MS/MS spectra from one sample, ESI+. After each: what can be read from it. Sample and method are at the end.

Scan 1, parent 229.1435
(57.034 70) [C3H5O+ (loss of C9H16O3)]  (60.081 64)  (67.055 589) [C5H7+ (loss of C7H14O4)]
(81.070 66) [C6H9+ (loss of C6H12O4)]  (109.101 999) [C8H13+ (loss of C4H8O4)]  (119.086 80) [C9H11+ (loss of C3H10O4)]
(127.033 154)  (155.108 154)  (173.117 191) [C9H17O3+ (loss of C3H4O)]
(186.107 68)  (199.976 46)  (229.141 329) [C12H21O4+ (precursor)]
-> Ion C12H21O4+, likely [M+H]+ of C12H20O4; structure open. RT 244 s.

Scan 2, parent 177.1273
(55.935 63)  (67.055 64) [C5H7+ (loss of C7H10O)]  (81.070 82) [C6H9+ (loss of C6H8O)]
(91.054 198) [C7H7+ (loss of C5H10O)]  (93.070 279) [C7H9+ (loss of C5H8O)]  (107.049 96) [C7H7O+ (loss of C5H10)]
(117.070 200) [C9H9+ (loss of C3H8O)]  (119.049 188) [C8H7O+ (loss of C4H10)]  (121.101 89) [C9H13+ (loss of C3H4O)]
(128.951 226)  (131.085 189) [C10H11+ (loss of C2H6O)]  (133.065 63) [C9H9O+ (loss of C3H8)]
(133.101 110) [C10H13+ (loss of C2H4O)]  (135.926 92)  (149.132 62) [C11H17+ (loss of CO)]
(153.937 269)  (159.117 295) [C12H15+ (loss of H2O)]  (177.127 999) [C12H17O+ (precursor)]
-> Composition C12H17O+; not identified further. RT 271 s.

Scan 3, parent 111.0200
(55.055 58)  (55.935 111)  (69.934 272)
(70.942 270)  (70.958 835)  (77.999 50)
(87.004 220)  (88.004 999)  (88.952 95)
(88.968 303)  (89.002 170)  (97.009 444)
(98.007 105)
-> No confident match or formula. RT 220 s.

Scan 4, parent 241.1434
(55.055 78) [C4H7+ (loss of C9H14O4)]  (57.034 965) [C3H5O+ (loss of C10H16O3)]  (67.055 206) [C5H7+ (loss of C8H14O4)]
(71.013 140) [C3H3O2+ (loss of C10H18O2)]  (79.054 538) [C6H7+ (loss of C7H14O4)]  (81.070 118) [C6H9+ (loss of C7H12O4)]
(83.049 128) [C5H7O+ (loss of C8H14O3)]  (83.086 302) [C6H11+ (loss of C7H10O4)]  (91.054 76) [C7H7+ (loss of C6H14O4)]
(93.070 934) [C7H9+ (loss of C6H12O4)]  (95.086 162) [C7H11+ (loss of C6H10O4)]  (107.085 93) [C8H11+ (loss of C5H10O4)]
(121.101 999) [C9H13+ (loss of C4H8O4)]  (131.086 137) [C10H11+ (loss of C3H10O4)]  (139.112 334) [C9H15O+ (loss of C4H6O3)]
(149.096 116) [C10H13O+ (loss of C3H8O3)]  (167.106 200) [C10H15O2+ (loss of C3H6O2)]  (241.143 243) [C13H21O4+ (precursor)]
-> Composition C13H21O4+; not identified further. RT 205 s.

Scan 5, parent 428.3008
(69.071 65) [C5H9+]  (71.086 102) [C5H11+]  (79.055 81) [C6H7+]
(81.070 67) [C6H9+]  (93.070 126) [C7H9+]  (107.086 63) [C8H11+]
(133.102 69) [C10H13+]  (151.112 68) [C10H15O+]  (259.207 240)
(276.232 605) [C18H30NO+ (loss of C5H12O5)]  (277.217 223) [C18H29O2+ (loss of C5H13NO4)]  (294.243 370) [C18H32NO2+ (loss of C5H10O4)]
(318.244 235)  (350.273 80)  (368.280 936) [C21H38NO4+ (loss of C2H4O2)]
(392.279 119) [C23H38NO4+ (loss of 2 H2O)]  (410.290 999) [C23H40NO5+ (loss of H2O)]  (428.301 101) [C23H42NO6+ (precursor)]
-> Ion C23H42NO6+, likely [M+H]+ of C23H41NO6; structure open. RT 232 s.

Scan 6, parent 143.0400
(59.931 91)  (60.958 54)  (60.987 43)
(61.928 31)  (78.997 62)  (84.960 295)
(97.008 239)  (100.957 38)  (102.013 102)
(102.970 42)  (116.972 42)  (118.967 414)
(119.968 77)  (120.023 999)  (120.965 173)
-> Not annotated. RT 202 s.

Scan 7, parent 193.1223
(58.066 319)  (70.942 174)  (70.958 260)
(81.034 174) [C5H5O+ (loss of C7H12O)]  (81.070 91) [C6H9+ (loss of C6H8O2)]  (91.055 161) [C7H7+ (loss of C5H10O2)]
(95.049 260) [C6H7O+ (loss of C6H10O)]  (105.070 96) [C8H9+ (loss of C4H8O2)]  (111.968 653)
(111.984 291)  (129.979 241)  (133.102 288) [C10H13+ (loss of C2H4O2)]
(135.044 999) [C8H7O2+ (loss of C4H10)]  (146.973 101)  (151.112 191) [C10H15O+ (loss of C2H2O)]
(165.128 261) [C11H17O+ (loss of CO)]  (169.991 161)  (193.122 866) [C12H17O2+ (precursor)]
-> Composition C12H17O2+; not identified further. RT 249 s.

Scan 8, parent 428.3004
(67.055 105) [C5H7+]  (71.086 99) [C5H11+]  (93.070 108) [C7H9+]
(158.996 160)  (161.133 98) [C12H17+]  (177.128 95) [C12H17O+]
(199.028 97)  (259.208 105)  (276.232 646) [C18H30NO+ (loss of C5H12O5)]
(277.215 118)  (294.242 285) [C18H32NO2+ (loss of C5H10O4)]  (318.243 264) [C20H32NO2+ (loss of C3H10O4)]
(336.256 93)  (350.270 105) [C21H36NO3+ (loss of C2H6O3)]  (368.280 999) [C21H38NO4+ (loss of C2H4O2)]
(387.169 112)  (392.280 139) [C23H38NO4+ (loss of 2 H2O)]  (410.290 686) [C23H40NO5+ (loss of H2O)]
-> Composition C23H42NO6+; not identified further. RT 265 s.

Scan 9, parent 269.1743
(57.034 255) [C3H5O+]  (67.055 736) [C5H7+]  (69.070 230) [C5H9+]
(79.054 346) [C6H7+ (loss of C9H18O4)]  (81.070 999) [C6H9+ (loss of C9H16O4)]  (83.086 280) [C6H11+ (loss of C9H14O4)]
(91.054 186) [C7H7+ (loss of C8H18O4)]  (93.070 810) [C7H9+ (loss of C8H16O4)]  (95.086 288) [C7H11+ (loss of C8H14O4)]
(97.065 185) [C6H9O+ (loss of C9H16O3)]  (107.086 494) [C8H11+ (loss of C7H14O4)]  (121.101 326) [C9H13+ (loss of C6H12O4)]
(133.101 194) [C10H13+ (loss of C5H12O4)]  (135.117 193) [C10H15+ (loss of C5H10O4)]  (149.132 628) [C11H17+ (loss of C4H8O4)]
(159.117 314) [C12H15+ (loss of C3H10O4)]  (177.128 177) [C12H17O+ (loss of C3H8O3)]  (269.174 601) [C15H25O4+ (precursor)]
-> Composition C15H25O4+; not identified further. RT 276 s.

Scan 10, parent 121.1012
(53.039 49) [C4H5+ (loss of C5H8)]  (60.987 59)  (61.928 110)
(62.929 105)  (64.999 38)  (65.039 71) [C5H5+ (loss of C4H8)]
(67.055 69) [C5H7+ (loss of C4H6)]  (74.060 71)  (79.054 630) [C6H7+ (loss of C3H6)]
(80.931 226)  (91.055 367) [C7H7+ (loss of C2H6)]  (93.070 999) [C7H9+ (loss of C2H4)]
(97.008 282)  (98.941 59)  (103.054 206)
(105.070 96) [C8H9+ (loss of CH4)]  (116.966 51)  (121.101 560) [C9H13+ (precursor)]
-> Composition C9H13+; not identified further. RT 242 s.

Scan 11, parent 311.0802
(68.050 82)  (92.049 69) [C6H6N+]  (108.044 478) [C6H6NO+]
(154.061 47) [C6H8N3O2+ (loss of C6H7NO2S)]  (155.069 59)  (156.011 799) [C6H6NO2S+ (loss of C6H9N3O2)]
(156.077 996) [C6H10N3O2+ (loss of C6H5NO2S)]  (173.058 49)  (218.023 148) [C6H8N3O4S+ (loss of C6H7N)]
(230.079 41)  (245.103 217) [C12H13N4O2+ (loss of H2O2S)]  (311.080 999) [C12H15N4O4S+ (precursor)]
-> Sulfadimethoxine, C12H14N4O4S, [M+H]+, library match (level 2). SMILES COc1cc(NS(=O)(=O)c2ccc(N)cc2)nc(OC)n1 Could also be Sulfadoxine (COc1ncnc(NS(=O)(=O)c2ccc(N)cc2)c1OC). RT 218 s.

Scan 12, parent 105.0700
(53.039 57) [C4H5+ (loss of C4H4)]  (58.066 38)  (64.927 39)
(76.933 8)  (79.054 241) [C6H7+ (loss of C2H2)]  (88.048 8)
(95.049 13)  (97.008 41)  (103.054 171)
(105.070 999) [C8H9+ (precursor)]
-> Composition C8H9+; not identified further. RT 237 s.

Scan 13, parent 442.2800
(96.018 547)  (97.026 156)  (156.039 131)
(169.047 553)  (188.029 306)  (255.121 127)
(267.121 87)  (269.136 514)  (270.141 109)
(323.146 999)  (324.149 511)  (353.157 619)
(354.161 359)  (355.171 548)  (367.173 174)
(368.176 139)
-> No annotation. RT 271 s.

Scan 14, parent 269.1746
(57.034 277) [C3H5O+]  (67.055 706) [C5H7+]  (69.070 275) [C5H9+]
(79.054 330) [C6H7+ (loss of C9H18O4)]  (81.070 999) [C6H9+ (loss of C9H16O4)]  (83.086 267) [C6H11+ (loss of C9H14O4)]
(91.054 195) [C7H7+ (loss of C8H18O4)]  (93.070 819) [C7H9+ (loss of C8H16O4)]  (95.086 253) [C7H11+ (loss of C8H14O4)]
(97.065 178) [C6H9O+ (loss of C9H16O3)]  (107.086 449) [C8H11+ (loss of C7H14O4)]  (117.070 172) [C9H9+ (loss of C6H16O4)]
(121.101 257) [C9H13+ (loss of C6H12O4)]  (131.085 187) [C10H11+ (loss of C5H14O4)]  (133.101 198) [C10H13+ (loss of C5H12O4)]
(149.132 586) [C11H17+ (loss of C4H8O4)]  (159.117 291) [C12H15+ (loss of C3H10O4)]  (269.174 490) [C15H25O4+ (precursor)]
-> Composition C15H25O4+; not identified further. RT 245 s.

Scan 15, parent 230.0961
(57.034 71) [C3H5O+ (loss of C6H11N3OS)]  (60.081 261) [C3H10N+ (loss of C6H6N2O2S)]  (67.055 244) [C5H7+ (loss of C4H9N3O2S)]
(71.954 53)  (75.035 69)  (88.923 57)
(109.101 327) [C8H13+ (loss of CH3N3O2S)]  (127.032 999) [C5H7N2S+ (loss of C4H9NO2)]  (166.946 98)
(173.118 65)  (186.106 366) [C8H16N3S+ (loss of CO2)]  (189.962 253)
(207.973 283)  (230.097 78) [C9H16N3O2S+ (precursor)]
-> Composition C9H16N3O2S+; not identified further. RT 219 s.

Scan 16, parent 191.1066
(66.026 61)  (91.055 48) [C7H7+ (loss of C5H8O2)]  (101.125 53)
(117.070 617) [C9H9+ (loss of C3H6O2)]  (131.085 999) [C10H11+ (loss of C2H4O2)]  (131.863 55)
(159.081 312) [C11H11O+ (loss of CH4O)]  (167.978 84)  (172.197 55)
(191.107 483) [C12H15O2+ (precursor)]
-> Composition C12H15O2+; not identified further. RT 216 s.

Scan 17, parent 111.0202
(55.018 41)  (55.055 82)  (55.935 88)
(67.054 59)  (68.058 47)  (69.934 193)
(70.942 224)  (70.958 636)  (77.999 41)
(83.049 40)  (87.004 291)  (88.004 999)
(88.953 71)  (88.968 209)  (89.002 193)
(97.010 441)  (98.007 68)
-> Unknown. RT 251 s.

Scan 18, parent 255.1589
(57.034 71) [C3H5O+ (loss of C11H18O3)]  (71.049 999) [C4H7O+ (loss of C10H16O3)]  (81.070 54) [C6H9+ (loss of C8H14O4)]
(85.028 605) [C4H5O2+ (loss of C10H18O2)]  (93.070 79) [C7H9+ (loss of C7H14O4)]  (95.085 151) [C7H11+ (loss of C7H12O4)]
(107.085 76) [C8H11+ (loss of C6H12O4)]  (121.101 67) [C9H13+ (loss of C5H10O4)]  (135.117 165) [C10H15+ (loss of C4H8O4)]
(139.112 52) [C9H15O+ (loss of C5H8O3)]  (153.127 237) [C10H17O+ (loss of C4H6O3)]  (181.122 86) [C11H17O2+ (loss of C3H6O2)]
(255.159 92) [C14H23O4+ (precursor)]
-> Composition C14H23O4+; not identified further. RT 215 s.

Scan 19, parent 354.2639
(67.055 77) [C5H7+]  (71.086 40) [C5H11+]  (79.054 55) [C6H7+]
(81.070 78) [C6H9+]  (93.070 87) [C7H9+]  (107.086 72) [C8H11+]
(133.101 50) [C10H13+]  (149.134 62)  (151.075 54) [C9H11O2+]
(197.235 45)  (276.231 185) [C18H30NO+ (loss of C2H6O3)]  (277.215 92) [C18H29O2+ (loss of C2H7NO2)]
(294.242 999) [C18H32NO2+ (loss of C2H4O2)]  (307.797 52)  (311.768 49)
(354.266 212) [C20H36NO4+ (precursor)]
-> Composition C20H36NO4+; not identified further. RT 274 s.

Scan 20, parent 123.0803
(56.965 351)  (63.928 28)  (64.928 41)
(67.055 139) [C5H7+ (loss of C3H4O)]  (70.013 195)  (79.018 684) [C5H3O+ (loss of C3H8)]
(79.054 116) [C6H7+ (loss of C2H4O)]  (81.070 242) [C6H9+ (loss of C2H2O)]  (82.014 65)
(88.023 300)  (90.948 26)  (95.049 187) [C6H7O+ (loss of C2H4)]
(95.085 66) [C7H11+ (loss of CO)]  (97.008 109)  (100.024 365)
(105.070 29) [C8H9+ (loss of H2O)]  (118.035 52)  (123.080 999) [C8H11O+ (precursor)]
-> Ion C8H11O+, likely [M+H]+ of C8H10O; structure open. RT 215 s.

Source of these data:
Organism or sample type: Mus musculus
Mass spectrometer: Q Exactive
Preparation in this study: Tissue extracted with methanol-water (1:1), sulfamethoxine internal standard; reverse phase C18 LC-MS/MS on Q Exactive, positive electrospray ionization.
Sample: material: ovary; sex: female; extract: methanol-water (1:1); method: C18 reverse phase, positive ESI, Q Exactive
Study: ABX 3D Mouse Plates 17-21
Keywords: Antibiotics, mouse models
